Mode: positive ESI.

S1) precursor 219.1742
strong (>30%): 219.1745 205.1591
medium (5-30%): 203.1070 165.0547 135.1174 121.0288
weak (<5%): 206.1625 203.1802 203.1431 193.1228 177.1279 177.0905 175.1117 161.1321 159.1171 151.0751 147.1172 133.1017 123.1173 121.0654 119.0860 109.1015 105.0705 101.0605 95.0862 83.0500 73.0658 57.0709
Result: Composition C15H23O+; not identified further. Elutes at 13.7 min.
Possible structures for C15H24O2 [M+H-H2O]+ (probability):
  12% 2,6-di-tert-butyl-4-methoxyphenol, COc1cc(C(C)(C)C)c(O)c(C(C)(C)C)c1
  10% 3,5-Di-tert-butyl-4-hydroxybenzyl alcohol, CC(C)(C)c1cc(CO)cc(C(C)(C)C)c1O
  78% none of these
Annotated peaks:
  219.1745 C15H23O+ precursor
  205.1591 C14H21O+
  203.1431 C14H19O+
  177.1279 C12H17O+
  175.1117 C12H15O+
  161.1321 C12H17+
  159.1171 C12H15+
  147.1172 C11H15+
  135.1174 C10H15+
  133.1017 C10H13+
  123.1173 C9H15+
  121.0654 C8H9O+
  119.0860 C9H11+
  109.1015 C8H13+
  105.0705 C8H9+
  95.0862 C7H11+
  83.0500 C5H7O+
  73.0658 C4H9O+
  57.0709 C4H9+

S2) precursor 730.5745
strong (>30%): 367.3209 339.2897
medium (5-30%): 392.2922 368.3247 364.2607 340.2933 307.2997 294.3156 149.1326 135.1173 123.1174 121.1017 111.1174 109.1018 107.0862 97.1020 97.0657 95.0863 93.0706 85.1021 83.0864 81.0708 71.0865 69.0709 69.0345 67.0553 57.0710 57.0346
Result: Composition C41H81NO7P+; not identified further. Likely class: Glycerophospholipids. Elutes at 13.7 min.
Annotated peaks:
  392.2922 C20H43NO4P+
  367.3209 C23H43O3+
  364.2607 C18H39NO4P+
  339.2897 C21H39O3+
  307.2997 C21H39O+
  294.3156 C20H40N+
  149.1326 C11H17+
  135.1173 C10H15+
  123.1174 C9H15+
  121.1017 C9H13+
  111.1174 C8H15+
  109.1018 C8H13+
  107.0862 C8H11+
  97.1020 C7H13+
  97.0657 C6H9O+
  95.0863 C7H11+
  93.0706 C7H9+
  85.1021 C6H13+
  83.0864 C6H11+
  81.0708 C6H9+
  71.0865 C5H11+
  69.0709 C5H9+
  69.0345 C4H5O+
  67.0553 C5H7+
  57.0710 C4H9+
  57.0346 C3H5O+

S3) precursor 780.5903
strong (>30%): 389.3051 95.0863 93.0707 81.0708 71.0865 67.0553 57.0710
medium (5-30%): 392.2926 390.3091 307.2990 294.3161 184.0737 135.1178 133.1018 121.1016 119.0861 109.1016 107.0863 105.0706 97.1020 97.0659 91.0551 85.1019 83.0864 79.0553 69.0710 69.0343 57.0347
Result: Composition C45H83NO7P+; not identified further. Elutes at 13.7 min.
Annotated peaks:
  392.2926 C20H43NO4P+
  389.3051 C25H41O3+
  307.2990 C21H39O+
  294.3161 C20H40N+
  184.0737 C5H15NO4P+
  135.1178 C10H15+
  133.1018 C10H13+
  121.1016 C9H13+
  119.0861 C9H11+
  109.1016 C8H13+
  107.0863 C8H11+
  105.0706 C8H9+
  97.1020 C7H13+
  97.0659 C6H9O+
  95.0863 C7H11+
  93.0707 C7H9+
  91.0551 C7H7+
  85.1019 C6H13+
  83.0864 C6H11+
  81.0708 C6H9+
  79.0553 C6H7+
  71.0865 C5H11+
  69.0710 C5H9+
  69.0343 C4H5O+
  67.0553 C5H7+
  57.0710 C4H9+
  57.0347 C3H5O+

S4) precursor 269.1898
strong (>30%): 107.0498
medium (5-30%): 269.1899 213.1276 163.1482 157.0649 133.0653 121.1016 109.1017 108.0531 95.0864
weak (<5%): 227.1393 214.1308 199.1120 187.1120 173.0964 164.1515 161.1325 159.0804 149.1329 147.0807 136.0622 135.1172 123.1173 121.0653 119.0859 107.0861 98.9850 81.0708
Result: Composition C19H25O+; not identified further. Elutes at 13.8 min.
Annotated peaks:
  269.1899 C19H25O+ precursor
  213.1276 C15H17O+
  163.1482 C12H19+
  161.1325 C12H17+
  157.0649 C11H9O+
  149.1329 C11H17+
  133.0653 C9H9O+
  121.1016 C9H13+
  121.0653 C8H9O+
  119.0859 C9H11+
  109.1017 C8H13+
  107.0861 C8H11+
  107.0498 C7H7O+
  95.0864 C7H11+

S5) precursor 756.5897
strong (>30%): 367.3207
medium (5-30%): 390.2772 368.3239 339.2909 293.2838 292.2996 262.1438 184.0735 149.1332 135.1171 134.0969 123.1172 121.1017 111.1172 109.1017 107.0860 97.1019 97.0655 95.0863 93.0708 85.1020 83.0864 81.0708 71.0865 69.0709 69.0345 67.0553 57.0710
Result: C43H83NO7P+; most likely C43H82NO7P as [M+H]+. No structure assigned. Elutes at 13.8 min.
Annotated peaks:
  390.2772 C20H41NO4P+
  367.3207 C23H43O3+
  339.2909 C21H39O3+
  293.2838 C20H37O+
  292.2996 C20H38N+
  262.1438 C15H20NO3+
  184.0735 C5H15NO4P+
  149.1332 C11H17+
  135.1171 C10H15+
  134.0969 C9H12N+
  123.1172 C9H15+
  121.1017 C9H13+
  111.1172 C8H15+
  109.1017 C8H13+
  107.0860 C8H11+
  97.1019 C7H13+
  97.0655 C6H9O+
  95.0863 C7H11+
  93.0708 C7H9+
  85.1020 C6H13+
  83.0864 C6H11+
  81.0708 C6H9+
  71.0865 C5H11+
  69.0709 C5H9+
  69.0345 C4H5O+
  67.0553 C5H7+
  57.0710 C4H9+

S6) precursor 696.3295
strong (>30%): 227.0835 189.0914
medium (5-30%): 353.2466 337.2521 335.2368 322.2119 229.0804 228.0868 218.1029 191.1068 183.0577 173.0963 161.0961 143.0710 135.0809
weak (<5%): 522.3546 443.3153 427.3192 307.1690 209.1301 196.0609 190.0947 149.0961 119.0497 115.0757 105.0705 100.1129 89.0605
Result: Not annotated. Elutes at 13.8 min.

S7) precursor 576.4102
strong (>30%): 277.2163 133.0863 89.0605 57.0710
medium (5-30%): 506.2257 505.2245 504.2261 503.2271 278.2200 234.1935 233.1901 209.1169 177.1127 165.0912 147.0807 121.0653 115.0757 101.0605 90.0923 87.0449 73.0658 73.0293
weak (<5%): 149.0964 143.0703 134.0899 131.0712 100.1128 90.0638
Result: Composition C30H58NO9+; not identified further. Elutes at 13.8 min.
Annotated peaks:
  277.2163 C18H29O2+
  233.1901 C16H25O+
  209.1169 C12H17O3+
  177.1127 C8H17O4+
  165.0912 C10H13O2+
  147.0807 C10H11O+
  133.0863 C6H13O3+
  131.0712 C6H11O3+
  121.0653 C8H9O+
  115.0757 C6H11O2+
  101.0605 C5H9O2+
  89.0605 C4H9O2+
  87.0449 C4H7O2+
  73.0658 C4H9O+
  73.0293 C3H5O2+
  57.0710 C4H9+

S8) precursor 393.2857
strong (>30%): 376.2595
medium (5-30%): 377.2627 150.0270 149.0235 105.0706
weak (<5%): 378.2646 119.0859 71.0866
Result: Ion formula probably C21H37N4O3+. Elutes at 13.8 min.
Possible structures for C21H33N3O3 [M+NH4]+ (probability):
  25% CC(C)(C)C(=O)Nc1cc(NC(=O)C(C)(C)C)cc(NC(=O)C(C)(C)C)c1
  75% none of these
Annotated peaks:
  376.2595 C21H34N3O3+
  149.0235 C8H5O3+
  105.0706 C8H9+
  71.0866 C5H11+

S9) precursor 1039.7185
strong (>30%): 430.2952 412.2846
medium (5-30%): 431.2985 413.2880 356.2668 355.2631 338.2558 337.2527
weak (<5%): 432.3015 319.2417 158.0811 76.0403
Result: Unassigned. Elutes at 13.8 min.

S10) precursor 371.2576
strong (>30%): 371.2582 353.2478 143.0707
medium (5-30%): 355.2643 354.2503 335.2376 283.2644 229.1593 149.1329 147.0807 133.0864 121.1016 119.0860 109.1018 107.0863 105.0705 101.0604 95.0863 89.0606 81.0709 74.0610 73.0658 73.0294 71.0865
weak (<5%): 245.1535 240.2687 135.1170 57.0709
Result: Composition C24H35O3+; not identified further. Elutes at 13.8 min.
Annotated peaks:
  371.2582 C24H35O3+ precursor
  353.2478 C24H33O2+
  335.2376 C24H31O+
  245.1535 C16H21O2+
  229.1593 C16H21O+
  149.1329 C11H17+
  147.0807 C10H11O+
  135.1170 C10H15+
  121.1016 C9H13+
  119.0860 C9H11+
  109.1018 C8H13+
  107.0863 C8H11+
  105.0705 C8H9+
  101.0604 C5H9O2+
  95.0863 C7H11+
  81.0709 C6H9+
  73.0658 C4H9O+
  73.0294 C3H5O2+
  71.0865 C5H11+
  57.0709 C4H9+

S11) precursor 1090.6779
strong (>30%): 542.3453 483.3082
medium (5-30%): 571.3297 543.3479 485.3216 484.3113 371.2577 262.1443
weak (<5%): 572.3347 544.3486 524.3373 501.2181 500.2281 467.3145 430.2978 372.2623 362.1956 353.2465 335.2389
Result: Unassigned. Elutes at 13.8 min.

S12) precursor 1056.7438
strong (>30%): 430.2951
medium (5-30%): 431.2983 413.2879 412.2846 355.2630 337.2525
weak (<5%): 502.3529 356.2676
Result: Unassigned. Elutes at 13.8 min.

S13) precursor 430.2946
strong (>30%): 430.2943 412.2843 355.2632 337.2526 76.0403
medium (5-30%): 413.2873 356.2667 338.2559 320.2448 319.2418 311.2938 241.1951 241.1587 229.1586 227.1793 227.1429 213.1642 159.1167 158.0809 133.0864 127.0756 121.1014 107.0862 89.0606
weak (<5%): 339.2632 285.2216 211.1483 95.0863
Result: Composition C26H40NO4+; not identified further. Likely class: Steroids and steroid derivatives. Co-elutes with S12, which gives this ion as a fragment: possibly formed in the source. Elutes at 13.9 min.
Annotated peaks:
  430.2943 C26H40NO4+ precursor
  412.2843 C26H38NO3+
  355.2632 C24H35O2+
  337.2526 C24H33O+
  319.2418 C24H31+
  285.2216 C20H29O+
  241.1951 C18H25+
  241.1587 C17H21O+
  229.1586 C16H21O+
  227.1793 C17H23+
  227.1429 C16H19O+
  213.1642 C16H21+
  211.1483 C16H19+
  159.1167 C12H15+
  158.0809 C7H12NO3+
  127.0756 C7H11O2+
  121.1014 C9H13+
  107.0862 C8H11+
  95.0863 C7H11+
  76.0403 C2H6NO2+

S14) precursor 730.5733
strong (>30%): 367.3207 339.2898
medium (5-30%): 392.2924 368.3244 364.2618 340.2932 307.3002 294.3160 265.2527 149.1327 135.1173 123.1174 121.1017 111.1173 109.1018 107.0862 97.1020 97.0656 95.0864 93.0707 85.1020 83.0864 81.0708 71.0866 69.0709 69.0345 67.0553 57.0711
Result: Composition C41H81NO7P+; not identified further. Elutes at 13.9 min.
Annotated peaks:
  392.2924 C20H43NO4P+
  367.3207 C23H43O3+
  364.2618 C18H39NO4P+
  339.2898 C21H39O3+
  307.3002 C21H39O+
  294.3160 C20H40N+
  265.2527 C18H33O+
  149.1327 C11H17+
  135.1173 C10H15+
  123.1174 C9H15+
  121.1017 C9H13+
  111.1173 C8H15+
  109.1018 C8H13+
  107.0862 C8H11+
  97.1020 C7H13+
  97.0656 C6H9O+
  95.0864 C7H11+
  93.0707 C7H9+
  85.1020 C6H13+
  83.0864 C6H11+
  81.0708 C6H9+
  71.0866 C5H11+
  69.0709 C5H9+
  69.0345 C4H5O+
  67.0553 C5H7+
  57.0711 C4H9+

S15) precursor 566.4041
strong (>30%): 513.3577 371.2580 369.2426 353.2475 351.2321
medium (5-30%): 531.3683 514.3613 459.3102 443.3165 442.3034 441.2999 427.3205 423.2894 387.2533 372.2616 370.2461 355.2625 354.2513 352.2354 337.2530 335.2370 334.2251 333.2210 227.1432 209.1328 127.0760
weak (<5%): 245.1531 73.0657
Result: Unknown. Elutes at 13.9 min.

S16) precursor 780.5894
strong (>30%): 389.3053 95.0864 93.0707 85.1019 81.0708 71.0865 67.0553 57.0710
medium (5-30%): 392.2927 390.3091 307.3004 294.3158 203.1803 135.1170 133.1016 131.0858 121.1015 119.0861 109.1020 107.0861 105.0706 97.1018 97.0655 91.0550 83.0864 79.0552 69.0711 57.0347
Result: Composition C45H83NO7P+; not identified further. Elutes at 13.9 min.
Annotated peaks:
  392.2927 C20H43NO4P+
  389.3053 C25H41O3+
  307.3004 C21H39O+
  294.3158 C20H40N+
  203.1803 C15H23+
  135.1170 C10H15+
  133.1016 C10H13+
  131.0858 C10H11+
  121.1015 C9H13+
  119.0861 C9H11+
  109.1020 C8H13+
  107.0861 C8H11+
  105.0706 C8H9+
  97.1018 C7H13+
  97.0655 C6H9O+
  95.0864 C7H11+
  93.0707 C7H9+
  91.0550 C7H7+
  85.1019 C6H13+
  83.0864 C6H11+
  81.0708 C6H9+
  79.0552 C6H7+
  71.0865 C5H11+
  69.0711 C5H9+
  67.0553 C5H7+
  57.0710 C4H9+
  57.0347 C3H5O+

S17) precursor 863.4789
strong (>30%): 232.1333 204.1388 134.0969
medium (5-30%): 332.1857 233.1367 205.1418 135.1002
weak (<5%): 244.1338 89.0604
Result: Unknown. Elutes at 13.9 min.

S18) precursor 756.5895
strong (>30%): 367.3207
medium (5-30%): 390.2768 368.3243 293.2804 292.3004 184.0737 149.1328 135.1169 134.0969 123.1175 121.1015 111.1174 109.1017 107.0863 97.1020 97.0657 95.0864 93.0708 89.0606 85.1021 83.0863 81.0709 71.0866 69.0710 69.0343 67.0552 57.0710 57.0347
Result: C43H83NO7P+; most likely C43H82NO7P as [M+H]+. No structure assigned. Likely class: Glycerophospholipids. Elutes at 13.9 min.
Annotated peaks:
  390.2768 C20H41NO4P+
  367.3207 C23H43O3+
  292.3004 C20H38N+
  184.0737 C5H15NO4P+
  149.1328 C11H17+
  135.1169 C10H15+
  134.0969 C9H12N+
  123.1175 C9H15+
  121.1015 C9H13+
  111.1174 C8H15+
  109.1017 C8H13+
  107.0863 C8H11+
  97.1020 C7H13+
  97.0657 C6H9O+
  95.0864 C7H11+
  93.0708 C7H9+
  85.1021 C6H13+
  83.0863 C6H11+
  81.0709 C6H9+
  71.0866 C5H11+
  69.0710 C5H9+
  69.0343 C4H5O+
  67.0552 C5H7+
  57.0710 C4H9+
  57.0347 C3H5O+

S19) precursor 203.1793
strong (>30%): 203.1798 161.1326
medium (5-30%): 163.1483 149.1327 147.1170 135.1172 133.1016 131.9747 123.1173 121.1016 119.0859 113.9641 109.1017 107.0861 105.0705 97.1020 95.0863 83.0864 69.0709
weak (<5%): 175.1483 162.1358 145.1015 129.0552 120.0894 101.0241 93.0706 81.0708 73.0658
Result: Composition C15H23+; not identified further. Elutes at 13.9 min.
Annotated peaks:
  203.1798 C15H23+ precursor
  175.1483 C13H19+
  163.1483 C12H19+
  161.1326 C12H17+
  149.1327 C11H17+
  147.1170 C11H15+
  145.1015 C11H13+
  135.1172 C10H15+
  133.1016 C10H13+
  123.1173 C9H15+
  121.1016 C9H13+
  119.0859 C9H11+
  109.1017 C8H13+
  107.0861 C8H11+
  105.0705 C8H9+
  97.1020 C7H13+
  95.0863 C7H11+
  93.0706 C7H9+
  83.0864 C6H11+
  81.0708 C6H9+
  69.0709 C5H9+

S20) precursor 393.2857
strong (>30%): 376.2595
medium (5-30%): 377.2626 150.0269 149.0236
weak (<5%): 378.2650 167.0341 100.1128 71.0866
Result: Ion formula probably C21H37N4O3+. Elutes at 14.0 min.
Possible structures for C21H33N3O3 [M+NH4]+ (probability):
  25% CC(C)(C)C(=O)Nc1cc(NC(=O)C(C)(C)C)cc(NC(=O)C(C)(C)C)c1
  75% none of these
Annotated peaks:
  376.2595 C21H34N3O3+
  149.0236 C8H5O3+

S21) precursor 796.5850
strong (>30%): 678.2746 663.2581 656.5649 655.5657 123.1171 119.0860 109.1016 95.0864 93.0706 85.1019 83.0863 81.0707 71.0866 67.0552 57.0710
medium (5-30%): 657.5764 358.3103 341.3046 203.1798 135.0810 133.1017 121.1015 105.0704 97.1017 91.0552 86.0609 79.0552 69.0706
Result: Composition C45H83NO8P+; not identified further. Likely class: Glycerophospholipids. Elutes at 14.0 min.
Annotated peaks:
  656.5649 C42H74NO4+
  655.5657 C43H75O4+
  358.3103 C24H40NO+
  341.3046 C21H41O3+
  203.1798 C15H23+
  135.0810 C9H11O+
  133.1017 C10H13+
  123.1171 C9H15+
  121.1015 C9H13+
  119.0860 C9H11+
  109.1016 C8H13+
  105.0704 C8H9+
  97.1017 C7H13+
  95.0864 C7H11+
  93.0706 C7H9+
  91.0552 C7H7+
  86.0609 C4H8NO+
  85.1019 C6H13+
  83.0863 C6H11+
  81.0707 C6H9+
  79.0552 C6H7+
  71.0866 C5H11+
  69.0706 C5H9+
  67.0552 C5H7+
  57.0710 C4H9+

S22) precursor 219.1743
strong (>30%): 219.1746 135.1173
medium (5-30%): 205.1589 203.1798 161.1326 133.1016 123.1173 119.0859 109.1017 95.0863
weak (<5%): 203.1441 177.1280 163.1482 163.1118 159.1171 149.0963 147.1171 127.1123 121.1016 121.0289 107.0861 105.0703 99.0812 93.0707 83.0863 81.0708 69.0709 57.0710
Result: Composition C15H23O+; not identified further. Elutes at 14.0 min.
Annotated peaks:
  219.1746 C15H23O+ precursor
  205.1589 C14H21O+
  203.1441 C14H19O+
  163.1118 C11H15O+
  161.1326 C12H17+
  159.1171 C12H15+
  149.0963 C10H13O+
  147.1171 C11H15+
  135.1173 C10H15+
  133.1016 C10H13+
  127.1123 C8H15O+
  123.1173 C9H15+
  121.1016 C9H13+
  119.0859 C9H11+
  109.1017 C8H13+
  107.0861 C8H11+
  99.0812 C6H11O+
  95.0863 C7H11+
  57.0710 C4H9+

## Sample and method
Species: Fusarium fujikuroi
MS platform: Q Exactive
Sample: treatment: conditioned medium of R. solanacearum ΔrmyA mutant (no ralsolamycin); material: culture extract; medium: high-nitrogen ICI medium (60 mM NH4NO3)
Title: Fusarium
